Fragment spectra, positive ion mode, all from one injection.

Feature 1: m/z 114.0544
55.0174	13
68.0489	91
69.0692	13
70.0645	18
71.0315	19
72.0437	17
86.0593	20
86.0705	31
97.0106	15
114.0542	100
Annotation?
The ion is C5H8NO2+. May be an in-source fragment. RT = 5.2 min.
Assigned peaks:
114.0542: precursor
86.0593: C4H8NO+ (loss of CO)
72.0437: C3H6NO+ (loss of C2H2O)
70.0645: C4H8N+ (loss of CO2)
68.0489: C4H6N+ (loss of CH2O2)
55.0174: C3H3O+ (loss of C2H5NO)

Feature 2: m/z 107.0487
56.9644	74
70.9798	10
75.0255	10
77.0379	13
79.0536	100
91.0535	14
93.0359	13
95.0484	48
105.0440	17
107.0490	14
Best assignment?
The ion is C7H7O+. RT = 5.2 min.
Assigned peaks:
107.0490: precursor
79.0536: C6H7+ (loss of CO)
77.0379: C6H5+ (loss of CH2O)

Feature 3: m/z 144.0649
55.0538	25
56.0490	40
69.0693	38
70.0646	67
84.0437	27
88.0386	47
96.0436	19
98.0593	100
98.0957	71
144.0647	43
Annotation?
The ion is C6H10NO3+. RT = 5.2 min.
Assigned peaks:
144.0647: precursor
98.0593: C5H8NO+ (loss of CH2O2)
96.0436: C5H6NO+ (loss of CH4O2)
88.0386: C3H6NO2+ (loss of C3H4O)
84.0437: C4H6NO+ (loss of C2H4O2)
70.0646: C4H8N+ (loss of C2H2O3)
69.0693: C5H9+ (loss of CHNO3)
56.0490: C3H6N+ (loss of C3H4O3)
55.0538: C4H7+ (loss of C2H3NO3)

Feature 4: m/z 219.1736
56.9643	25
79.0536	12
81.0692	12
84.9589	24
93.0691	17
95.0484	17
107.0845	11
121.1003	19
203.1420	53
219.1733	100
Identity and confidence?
The ion is C15H23O+. RT = 5.2 min.
Structure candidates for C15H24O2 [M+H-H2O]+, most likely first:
3,5-Di-tert-butyl-4-hydroxybenzyl alcohol, CC(C)(C)c1cc(CO)cc(C(C)(C)C)c1O, p=0.28
none of these, p=0.72
Assigned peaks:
219.1733: precursor
203.1420: C14H19O+ (loss of CH4)
121.1003: C9H13+ (loss of C6H10O)
107.0845: C8H11+
95.0484: C6H7O+
93.0691: C7H9+
81.0692: C6H9+
79.0536: C6H7+

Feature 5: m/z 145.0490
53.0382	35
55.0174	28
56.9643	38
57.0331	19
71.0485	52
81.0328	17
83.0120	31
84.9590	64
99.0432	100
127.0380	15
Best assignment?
The ion is C6H9O4+. May be an in-source fragment. RT = 5.2 min.
Assigned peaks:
127.0380: C6H7O3+ (loss of H2O)
99.0432: C5H7O2+ (loss of CH2O2)
83.0120: C4H3O2+ (loss of C2H6O2)
81.0328: C5H5O+ (loss of CH2O2 + H2O)
71.0485: C4H7O+ (loss of C2H2O3)
57.0331: C3H5O+ (loss of C3H4O3)
55.0174: C3H3O+ (loss of C3H6O3)
53.0382: C4H5+ (loss of C2H4O4)

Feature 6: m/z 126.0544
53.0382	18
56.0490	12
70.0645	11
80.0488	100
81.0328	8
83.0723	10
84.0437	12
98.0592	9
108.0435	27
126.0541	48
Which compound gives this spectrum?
The ion is C6H8NO2+. RT = 5.3 min.
Assigned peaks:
126.0541: precursor
108.0435: C6H6NO+ (loss of H2O)
98.0592: C5H8NO+ (loss of CO)
84.0437: C4H6NO+ (loss of C2H2O)
81.0328: C5H5O+ (loss of CH3NO)
80.0488: C5H6N+ (loss of CH2O2)
70.0645: C4H8N+ (loss of C2O2)
56.0490: C3H6N+ (loss of C3H2O2)
53.0382: C4H5+ (loss of C2H3NO2)

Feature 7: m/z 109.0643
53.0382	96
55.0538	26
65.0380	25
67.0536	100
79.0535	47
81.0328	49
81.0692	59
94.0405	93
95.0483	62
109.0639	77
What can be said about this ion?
The ion is C7H9O+. RT = 5.3 min.
Assigned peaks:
109.0639: precursor
95.0483: C6H7O+ (loss of CH2)
94.0405: C6H6O+•
81.0692: C6H9+ (loss of CO)
81.0328: C5H5O+ (loss of C2H4)
79.0535: C6H7+ (loss of CH2O)
67.0536: C5H7+ (loss of C2H2O)
65.0380: C5H5+ (loss of C2H4O)
55.0538: C4H7+ (loss of C3H2O)
53.0382: C4H5+ (loss of C3H4O)

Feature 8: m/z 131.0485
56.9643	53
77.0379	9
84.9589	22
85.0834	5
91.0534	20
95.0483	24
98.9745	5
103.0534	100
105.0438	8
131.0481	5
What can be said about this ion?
The ion is C9H7O+. RT = 5.3 min.
Assigned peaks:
131.0481: precursor
103.0534: C8H7+ (loss of CO)
77.0379: C6H5+ (loss of C3H2O)

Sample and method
Source: Homo sapiens
MS platform: Orbitrap Fusion Lumos
Group: suite 1 material A
Material: plasma (NIST RM 8231 suite)
Method: C18 HSS T3, positive mode
Extract: cold ethanol protein precipitation
Title: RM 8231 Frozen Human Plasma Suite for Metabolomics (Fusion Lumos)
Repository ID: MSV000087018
